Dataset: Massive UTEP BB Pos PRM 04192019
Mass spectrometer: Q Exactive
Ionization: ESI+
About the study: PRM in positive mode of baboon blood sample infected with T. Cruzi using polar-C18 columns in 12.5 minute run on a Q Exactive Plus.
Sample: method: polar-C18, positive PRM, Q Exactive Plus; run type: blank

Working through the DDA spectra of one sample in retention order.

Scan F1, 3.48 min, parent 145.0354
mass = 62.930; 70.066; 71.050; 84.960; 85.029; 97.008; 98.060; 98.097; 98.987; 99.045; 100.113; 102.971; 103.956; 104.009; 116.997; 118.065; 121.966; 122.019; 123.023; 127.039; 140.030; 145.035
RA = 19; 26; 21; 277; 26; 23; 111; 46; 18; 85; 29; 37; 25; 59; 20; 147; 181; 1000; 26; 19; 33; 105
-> Unknown.

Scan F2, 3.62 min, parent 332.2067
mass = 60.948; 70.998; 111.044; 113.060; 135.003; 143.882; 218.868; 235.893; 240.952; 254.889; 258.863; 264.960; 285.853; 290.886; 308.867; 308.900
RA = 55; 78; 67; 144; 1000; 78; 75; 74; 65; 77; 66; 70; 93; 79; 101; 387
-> Not annotated.

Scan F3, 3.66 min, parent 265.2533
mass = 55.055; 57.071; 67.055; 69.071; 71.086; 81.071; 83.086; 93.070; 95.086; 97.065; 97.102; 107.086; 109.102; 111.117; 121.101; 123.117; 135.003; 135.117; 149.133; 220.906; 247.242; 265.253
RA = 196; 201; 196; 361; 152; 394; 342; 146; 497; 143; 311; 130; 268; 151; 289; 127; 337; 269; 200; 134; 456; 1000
annotation = C4H7+; C4H9+; C5H7+; C5H9+; C5H11+; C6H9+; C6H11+; C7H9+; C7H11+; C6H9O+; C7H13+; C8H11+; C8H13+; C8H15+; C9H13+; C9H15+; -; C10H15+; C11H17+; -; C18H31+; precursor
-> Composition C18H33O+; not identified further. Class: Fatty Acyls.

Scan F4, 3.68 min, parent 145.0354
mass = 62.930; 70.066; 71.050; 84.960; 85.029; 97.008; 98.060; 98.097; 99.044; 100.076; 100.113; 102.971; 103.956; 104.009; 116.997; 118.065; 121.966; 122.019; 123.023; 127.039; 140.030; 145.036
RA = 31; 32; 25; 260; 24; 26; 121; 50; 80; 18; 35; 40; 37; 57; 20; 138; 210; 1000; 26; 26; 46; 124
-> Unassigned.

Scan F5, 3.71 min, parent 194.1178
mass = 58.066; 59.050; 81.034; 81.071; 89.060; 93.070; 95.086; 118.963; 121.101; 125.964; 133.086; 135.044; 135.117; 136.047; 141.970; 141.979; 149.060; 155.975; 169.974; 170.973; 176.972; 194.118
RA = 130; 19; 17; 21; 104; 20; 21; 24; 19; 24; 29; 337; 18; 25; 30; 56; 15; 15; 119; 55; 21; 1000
annotation = C3H8N+; C3H7O+; C5H5O+; C6H9+; -; C7H9+; C7H11+; -; C9H13+; -; -; C8H7O2+; C10H15+; -; -; -; C9H9O2+; -; -; -; -; precursor
-> Likely formula C11H15NO2 ([M+H]+, ion C11H16NO2+).
Possible structures for C11H15NO2 [M+H]+ (probability): CNC(C)Cc1cccc(C(=O)O)c1 (in silico), p=0.11; 4-[2-(methylamino)propyl]benzoic acid, CNC(C)Cc1ccc(C(=O)O)cc1, p=0.09; none of these, p=0.80

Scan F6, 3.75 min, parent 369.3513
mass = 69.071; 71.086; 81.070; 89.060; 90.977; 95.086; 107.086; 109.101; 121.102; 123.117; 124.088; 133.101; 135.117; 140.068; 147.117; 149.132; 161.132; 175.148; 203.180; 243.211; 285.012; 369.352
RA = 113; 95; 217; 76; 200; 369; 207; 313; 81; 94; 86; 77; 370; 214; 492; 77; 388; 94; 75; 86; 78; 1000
annotation = C5H9+; C5H11+; C6H9+; -; -; C7H11+; C8H11+; C8H13+; C9H13+; C9H15+; -; C10H13+; C10H15+; -; C11H15+; C11H17+; C12H17+; C13H19+; C15H23+; C18H27+; -; precursor
-> Composition C27H45+; not identified further. Class: Steroids and steroid derivatives.

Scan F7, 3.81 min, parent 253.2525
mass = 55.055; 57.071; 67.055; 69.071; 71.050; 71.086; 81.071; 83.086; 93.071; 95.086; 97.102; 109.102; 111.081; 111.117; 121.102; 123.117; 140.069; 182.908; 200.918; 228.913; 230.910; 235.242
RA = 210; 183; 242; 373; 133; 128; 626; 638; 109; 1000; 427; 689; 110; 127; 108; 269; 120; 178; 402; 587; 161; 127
annotation = C4H7+; C4H9+; C5H7+; C5H9+; C4H7O+; C5H11+; C6H9+; C6H11+; C7H9+; C7H11+; C7H13+; C8H13+; C7H11O+; C8H15+; C9H13+; C9H15+; -; -; -; -; -; C17H31+
-> Composition C17H33O+; not identified further.

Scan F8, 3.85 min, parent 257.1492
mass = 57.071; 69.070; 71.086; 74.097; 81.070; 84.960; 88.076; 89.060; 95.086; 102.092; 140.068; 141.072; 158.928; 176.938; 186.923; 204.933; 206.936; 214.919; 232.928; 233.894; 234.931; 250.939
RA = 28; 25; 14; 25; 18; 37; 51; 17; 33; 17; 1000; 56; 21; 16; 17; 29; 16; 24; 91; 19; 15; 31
annotation = -; -; -; -; -; -; C4H10NO+; -; -; -; C5H11NNaO2+; -; -; -; -; -; -; -; -; -; -; -
-> Composition C10H22N2NaO4+; not identified further.

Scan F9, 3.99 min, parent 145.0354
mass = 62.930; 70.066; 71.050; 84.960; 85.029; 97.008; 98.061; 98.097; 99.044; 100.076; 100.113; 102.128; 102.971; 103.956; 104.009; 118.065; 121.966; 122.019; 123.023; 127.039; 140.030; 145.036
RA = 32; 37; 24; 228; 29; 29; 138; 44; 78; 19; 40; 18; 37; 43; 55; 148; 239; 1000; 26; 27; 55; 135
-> Not annotated.

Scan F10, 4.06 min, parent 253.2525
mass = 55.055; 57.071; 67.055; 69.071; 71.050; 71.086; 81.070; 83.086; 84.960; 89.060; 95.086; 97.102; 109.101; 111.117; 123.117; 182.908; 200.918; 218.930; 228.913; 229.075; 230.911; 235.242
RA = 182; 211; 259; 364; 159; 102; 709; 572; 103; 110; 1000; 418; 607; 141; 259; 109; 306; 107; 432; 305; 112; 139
annotation = C4H7+; C4H9+; C5H7+; C5H9+; C4H7O+; C5H11+; C6H9+; C6H11+; -; -; C7H11+; C7H13+; C8H13+; C8H15+; C9H15+; -; -; -; -; -; -; C17H31+
-> Composition C17H33O+; not identified further.

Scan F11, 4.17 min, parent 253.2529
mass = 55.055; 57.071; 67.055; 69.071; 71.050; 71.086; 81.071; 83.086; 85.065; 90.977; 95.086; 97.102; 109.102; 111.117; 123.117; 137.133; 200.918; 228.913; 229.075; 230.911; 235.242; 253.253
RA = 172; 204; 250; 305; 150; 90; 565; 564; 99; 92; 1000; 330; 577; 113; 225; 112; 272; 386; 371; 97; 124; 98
annotation = C4H7+; C4H9+; C5H7+; C5H9+; C4H7O+; C5H11+; C6H9+; C6H11+; C5H9O+; -; C7H11+; C7H13+; C8H13+; C8H15+; C9H15+; C10H17+; -; -; -; -; C17H31+; precursor
-> Composition C17H33O+; not identified further.

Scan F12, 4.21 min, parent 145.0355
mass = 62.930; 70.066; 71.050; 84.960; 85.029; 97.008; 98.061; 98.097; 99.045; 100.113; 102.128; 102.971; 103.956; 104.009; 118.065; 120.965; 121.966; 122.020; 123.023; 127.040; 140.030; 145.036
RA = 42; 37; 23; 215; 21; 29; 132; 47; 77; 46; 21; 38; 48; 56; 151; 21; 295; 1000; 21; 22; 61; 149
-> Not annotated.

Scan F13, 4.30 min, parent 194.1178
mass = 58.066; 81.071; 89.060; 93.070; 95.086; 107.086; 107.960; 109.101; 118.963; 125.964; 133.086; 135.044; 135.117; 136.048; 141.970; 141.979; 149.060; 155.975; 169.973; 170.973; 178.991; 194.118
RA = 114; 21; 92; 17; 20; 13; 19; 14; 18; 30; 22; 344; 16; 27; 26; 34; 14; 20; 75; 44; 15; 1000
annotation = C3H8N+; C6H9+; -; C7H9+; C7H11+; -; -; -; -; -; -; C8H7O2+; C10H15+; -; -; -; -; -; -; -; -; precursor
-> Likely formula C11H15NO2 ([M+H]+, ion C11H16NO2+).
Possible structures for C11H15NO2 [M+H]+ (probability): CNC(C)Cc1cccc(C(=O)O)c1 (in silico), p=0.11; 1,3-Benzodioxolylbutanamine, CCC(N)Cc1ccc2c(c1)OCO2, p=0.06; none of these, p=0.83

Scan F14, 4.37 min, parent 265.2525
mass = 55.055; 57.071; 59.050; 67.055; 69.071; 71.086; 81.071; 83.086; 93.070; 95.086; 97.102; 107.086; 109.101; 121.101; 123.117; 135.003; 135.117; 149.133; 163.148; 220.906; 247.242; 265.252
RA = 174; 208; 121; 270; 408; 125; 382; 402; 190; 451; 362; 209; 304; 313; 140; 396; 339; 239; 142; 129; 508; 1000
annotation = C4H7+; C4H9+; C3H7O+; C5H7+; C5H9+; C5H11+; C6H9+; C6H11+; C7H9+; C7H11+; C7H13+; C8H11+; C8H13+; C9H13+; C9H15+; -; C10H15+; C11H17+; C12H19+; -; C18H31+; precursor
-> Composition C18H33O+; not identified further. Class: Fatty Acyls.

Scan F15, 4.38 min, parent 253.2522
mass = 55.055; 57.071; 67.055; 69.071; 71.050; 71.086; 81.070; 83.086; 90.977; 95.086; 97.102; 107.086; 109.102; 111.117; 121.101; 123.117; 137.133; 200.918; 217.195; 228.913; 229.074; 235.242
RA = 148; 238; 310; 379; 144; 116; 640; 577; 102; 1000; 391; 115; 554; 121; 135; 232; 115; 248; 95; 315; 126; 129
annotation = C4H7+; C4H9+; C5H7+; C5H9+; C4H7O+; C5H11+; C6H9+; C6H11+; -; C7H11+; C7H13+; C8H11+; C8H13+; C8H15+; C9H13+; C9H15+; C10H17+; -; -; -; -; C17H31+
-> Likely formula C17H32O ([M+H]+, ion C17H33O+).

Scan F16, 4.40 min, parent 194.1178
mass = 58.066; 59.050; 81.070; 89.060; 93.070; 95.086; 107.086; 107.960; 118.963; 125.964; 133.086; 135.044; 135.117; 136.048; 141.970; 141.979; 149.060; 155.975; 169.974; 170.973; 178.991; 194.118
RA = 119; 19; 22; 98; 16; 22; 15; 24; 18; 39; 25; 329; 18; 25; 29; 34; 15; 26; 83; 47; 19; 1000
annotation = C3H8N+; C3H7O+; C6H9+; -; C7H9+; C7H11+; C8H11+; -; -; -; -; C8H7O2+; C10H15+; -; -; -; C9H9O2+; -; -; -; -; precursor
-> Likely formula C11H15NO2 ([M+H]+, ion C11H16NO2+).
Possible structures for C11H15NO2 [M+H]+ (probability): CNC(C)Cc1cccc(C(=O)O)c1 (in silico), p=0.11; 4-[2-(methylamino)propyl]benzoic acid, CNC(C)Cc1ccc(C(=O)O)cc1, p=0.09; 1,3-Benzodioxolylbutanamine, CCC(N)Cc1ccc2c(c1)OCO2, p=0.07; none of these, p=0.73

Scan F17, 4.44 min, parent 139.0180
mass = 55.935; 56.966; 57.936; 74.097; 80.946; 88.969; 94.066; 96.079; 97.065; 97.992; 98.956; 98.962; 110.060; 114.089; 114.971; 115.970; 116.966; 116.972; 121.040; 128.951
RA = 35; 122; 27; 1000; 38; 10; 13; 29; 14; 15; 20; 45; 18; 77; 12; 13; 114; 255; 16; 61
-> No annotation.

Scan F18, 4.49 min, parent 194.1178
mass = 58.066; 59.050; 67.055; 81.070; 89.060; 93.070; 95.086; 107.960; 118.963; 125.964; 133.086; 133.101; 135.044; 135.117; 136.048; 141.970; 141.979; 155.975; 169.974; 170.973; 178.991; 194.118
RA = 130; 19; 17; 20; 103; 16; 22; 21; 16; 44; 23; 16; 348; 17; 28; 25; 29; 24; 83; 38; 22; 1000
annotation = C3H8N+; C3H7O+; C5H7+; C6H9+; -; C7H9+; C7H11+; -; -; -; -; C10H13+; C8H7O2+; C10H15+; -; -; -; -; -; -; -; precursor
-> Composition C11H16NO2+; not identified further.

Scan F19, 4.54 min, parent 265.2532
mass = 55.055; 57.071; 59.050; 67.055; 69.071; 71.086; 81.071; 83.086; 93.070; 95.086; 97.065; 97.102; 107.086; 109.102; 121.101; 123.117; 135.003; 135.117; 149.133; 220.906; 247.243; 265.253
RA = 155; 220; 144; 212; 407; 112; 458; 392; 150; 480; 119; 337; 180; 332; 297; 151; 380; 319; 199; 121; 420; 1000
annotation = C4H7+; C4H9+; C3H7O+; C5H7+; C5H9+; C5H11+; C6H9+; C6H11+; C7H9+; C7H11+; C6H9O+; C7H13+; C8H11+; C8H13+; C9H13+; C9H15+; -; C10H15+; C11H17+; -; C18H31+; precursor
-> Composition C18H33O+; not identified further. Class: Fatty Acyls. Possibly formed in the source.

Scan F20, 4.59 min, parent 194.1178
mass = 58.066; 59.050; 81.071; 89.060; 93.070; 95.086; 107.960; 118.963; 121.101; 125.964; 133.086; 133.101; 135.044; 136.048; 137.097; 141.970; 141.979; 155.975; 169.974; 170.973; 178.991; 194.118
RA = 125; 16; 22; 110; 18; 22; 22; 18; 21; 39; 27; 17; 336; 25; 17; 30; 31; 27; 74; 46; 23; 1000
annotation = C3H8N+; C3H7O+; C6H9+; -; C7H9+; C7H11+; -; -; C9H13+; -; -; C10H13+; C8H7O2+; -; C9H13O+; -; -; -; -; -; -; precursor
-> Composition C11H16NO2+; not identified further.

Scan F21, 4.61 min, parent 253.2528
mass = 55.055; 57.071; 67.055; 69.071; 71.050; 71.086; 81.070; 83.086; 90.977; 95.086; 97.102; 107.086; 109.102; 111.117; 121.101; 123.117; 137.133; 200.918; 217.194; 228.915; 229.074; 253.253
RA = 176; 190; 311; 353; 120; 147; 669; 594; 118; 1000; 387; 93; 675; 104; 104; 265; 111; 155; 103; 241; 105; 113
annotation = C4H7+; C4H9+; C5H7+; C5H9+; C4H7O+; C5H11+; C6H9+; C6H11+; -; C7H11+; C7H13+; C8H11+; C8H13+; C8H15+; C9H13+; C9H15+; C10H17+; -; -; -; -; precursor
-> Likely formula C17H32O ([M+H]+, ion C17H33O+).

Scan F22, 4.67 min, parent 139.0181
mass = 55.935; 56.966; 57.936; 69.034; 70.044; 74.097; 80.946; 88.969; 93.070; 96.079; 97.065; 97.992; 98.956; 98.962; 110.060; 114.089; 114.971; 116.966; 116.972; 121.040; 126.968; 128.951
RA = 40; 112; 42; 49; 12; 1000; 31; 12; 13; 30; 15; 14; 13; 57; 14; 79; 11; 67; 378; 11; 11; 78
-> No confident match or formula.

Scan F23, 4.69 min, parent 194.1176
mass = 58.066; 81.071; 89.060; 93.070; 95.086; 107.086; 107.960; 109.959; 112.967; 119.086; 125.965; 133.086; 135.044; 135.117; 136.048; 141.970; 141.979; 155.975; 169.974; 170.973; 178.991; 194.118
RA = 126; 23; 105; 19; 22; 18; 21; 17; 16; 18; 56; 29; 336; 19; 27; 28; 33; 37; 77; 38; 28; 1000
annotation = C3H8N+; C6H9+; -; C7H9+; C7H11+; C8H11+; -; -; -; C9H11+; -; -; C8H7O2+; C10H15+; -; -; -; -; -; -; -; precursor
-> Composition C11H16NO2+; not identified further.

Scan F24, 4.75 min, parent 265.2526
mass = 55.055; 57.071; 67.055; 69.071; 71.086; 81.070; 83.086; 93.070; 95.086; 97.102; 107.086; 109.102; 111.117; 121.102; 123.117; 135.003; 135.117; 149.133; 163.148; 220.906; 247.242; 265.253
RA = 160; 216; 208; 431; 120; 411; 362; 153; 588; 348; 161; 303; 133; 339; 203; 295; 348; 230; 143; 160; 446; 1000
annotation = C4H7+; C4H9+; C5H7+; C5H9+; C5H11+; C6H9+; C6H11+; C7H9+; C7H11+; C7H13+; C8H11+; C8H13+; C8H15+; C9H13+; C9H15+; -; C10H15+; C11H17+; C12H19+; -; C18H31+; precursor
-> Composition C18H33O+; not identified further. Class: Fatty Acyls.

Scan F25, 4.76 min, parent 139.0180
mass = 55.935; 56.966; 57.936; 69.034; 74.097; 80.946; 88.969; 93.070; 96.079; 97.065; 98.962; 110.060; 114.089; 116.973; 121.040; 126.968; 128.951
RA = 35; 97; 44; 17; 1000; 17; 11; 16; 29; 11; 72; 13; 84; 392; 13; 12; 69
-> No annotation.
